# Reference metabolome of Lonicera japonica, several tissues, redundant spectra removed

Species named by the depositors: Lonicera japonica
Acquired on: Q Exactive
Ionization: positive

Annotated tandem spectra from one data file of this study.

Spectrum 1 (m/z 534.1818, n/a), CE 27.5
strong (>30%): 163.0390 [C9H7O3+]
medium (5-30%): 145.0284 [C9H5O2+] 135.0441 [C8H7O2+]
weak (<5%): 117.0339 [C8H5O+] 89.0390 85.0290
ID: C22H32NO14+; most likely C22H28O14 as [M+NH4]+. No structure assigned.
Structure candidates for C22H28O14 [M+NH4]+, most likely first: 6% O=C(C=Cc1ccc(OC2OC(CO)C(O)C(O)C2O)c(O)c1)OC1CC(O)(C(=O)O)CC(O)C1O | 5% 4-O-(4-O-glucopyranosylcaffeoyl)quinic acid, O=C(C=Cc1ccc(OC2OC(CO)C(O)C(O)C2O)c(O)c1)OC1C(O)CC(O)(C(=O)O)CC1O | 3% O=C(C=Cc1ccc(O)c(O)c1)OC1CC(O)(C(=O)O)CC(O)C1OC1OC(CO)C(O)C(O)C1O (in silico) | 86% something else

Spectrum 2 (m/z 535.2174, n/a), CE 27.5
strong (>30%): 181.0859 [C10H13O3+] 179.0703 [C10H11O3+] 151.0754 [C9H11O2+] 137.0597 [C8H9O2+]
medium (5-30%): 195.1019 [C11H15O3+] 167.0703 [C9H11O3+] 163.0754 [C10H11O2+] 147.0443 [C9H7O2+] 119.0495 [C8H7O+] 109.0288 [C6H5O2+] 107.0496 [C7H7O+] 91.0547 [C7H7+] 85.0291 [C4H5O2+] 81.0341 [C5H5O+]
ID: Composition C27H35O11+; not identified further.

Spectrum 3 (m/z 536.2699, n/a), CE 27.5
strong (>30%): 225.1485 [C13H21O3+] 123.0807 [C8H11O+]
medium (5-30%): 207.1375 [C13H19O2+] 181.1223 [C11H17O2+] 145.0497 [C6H9O4+] 133.0494 [C5H9O4+] 127.0392 [C6H7O3+] 121.1015 [C9H13+] 115.0393 [C5H7O3+] 97.0289 [C5H5O2+] 85.0291 [C4H5O2+] 73.0292 [C3H5O2+] 69.0343 [C4H5O+] 57.0344 [C3H5O+]
ID: C24H42NO12+; most likely C24H38O12 as [M+NH4]+. No structure assigned.

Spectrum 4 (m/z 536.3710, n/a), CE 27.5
strong (>30%): 184.0733 [C5H15NO4P+]
medium (5-30%): 124.9999 [C2H6O4P+] 86.0970 [C5H12N+] 60.0816 [C3H10N+]
weak (<5%): 536.3677 [precursor] 104.1074 98.9846 71.0737
ID: [M+H]+ of LPC 19:1, C27H54NO7P (rule-based lipid annotation).

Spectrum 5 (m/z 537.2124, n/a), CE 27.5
strong (>30%): 309.1121 [C19H17O4+] 137.0598 [C8H9O2+] 131.0492 [C9H7O+]
medium (5-30%): 321.1120 [C20H17O4+] 311.1281 [C19H19O4+] 261.0908 [C18H13O2+] 219.0809 [C16H11O+] 187.0755 [C12H11O2+] 175.0754 [C11H11O2+] 163.0756 [C10H11O2+] 161.0596 [C10H9O2+] 105.0705 [C8H9+] 103.0548 [C8H7+] 91.0548 [C7H7+]
ID: Composition C30H33O9+; not identified further.
Structure candidates, most likely first: 16% COc1cc(C(O)C(CO)Oc2ccc(C3Oc4c(OC)cc(C=CCO)cc4C3CO)cc2OC)ccc1O as [M+H-H2O]+ | 6% COc1cc(C2Oc3c(OC)cc(C4Oc5c(OC)cc(C=CCO)cc5C4CO)cc3C2CO)ccc1O as [M+H]+ | 78% something else

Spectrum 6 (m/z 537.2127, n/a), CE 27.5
strong (>30%): 137.0597 [C8H9O2+] 131.0493 [C9H7O+] 103.0547 [C8H7+]
medium (5-30%): 321.1121 [C20H17O4+] 309.1119 [C19H17O4+] 187.0756 [C12H11O2+] 175.0754 [C11H11O2+] 163.0752 [C10H11O2+] 161.0596 [C10H9O2+] 151.0391 [C8H7O3+] 122.0366 [C7H6O2+•] 107.0493 [C7H7O+] 105.0703 [C8H9+] 91.0548 [C7H7+]
ID: Composition C30H33O9+; not identified further.
Structure candidates, most likely first: 16% COc1cc(C(O)C(CO)Oc2ccc(C3Oc4c(OC)cc(C=CCO)cc4C3CO)cc2OC)ccc1O as [M+H-H2O]+ | 6% COc1cc(C2Oc3c(OC)cc(C4Oc5c(OC)cc(C=CCO)cc5C4CO)cc3C2CO)ccc1O as [M+H]+ | 78% something else

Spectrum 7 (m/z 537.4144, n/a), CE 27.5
strong (>30%): 537.4187 [precursor] 211.1329 [C12H19O3+] 193.1223 [C12H17O2+] 95.0860 [C7H11+] 83.0861 [C6H11+] 81.0705 [C6H9+] 81.0342 [C5H5O+] 71.0863 [C5H11+] 67.0550 [C5H7+] 57.0707 [C4H9+] 55.0551 [C4H7+]
medium (5-30%): 91.0547 [C7H7+] 79.0548 [C6H7+] 69.0706 [C5H9+]
ID: Composition C32H57O6+; not identified further. Likely class: Glycerolipids.

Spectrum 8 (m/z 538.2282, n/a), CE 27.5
strong (>30%): 538.2286 [precursor] 376.1753 [C20H26NO6+] 358.1647 [C20H24NO5+] 228.1019 [C14H14NO2+] 211.0965 [C11H15O4+] 141.0546 [C7H9O3+] 132.0809 [C9H10N+]
medium (5-30%): 326.1385 [C19H20NO4+] 298.1437 [C18H20NO3+] 256.1331 [C16H18NO2+] 109.0651 [C7H9O+] 109.0288 [C6H5O2+] 105.0703 [C8H9+] 85.0291 [C4H5O2+]
ID: Composition C26H36NO11+; not identified further.
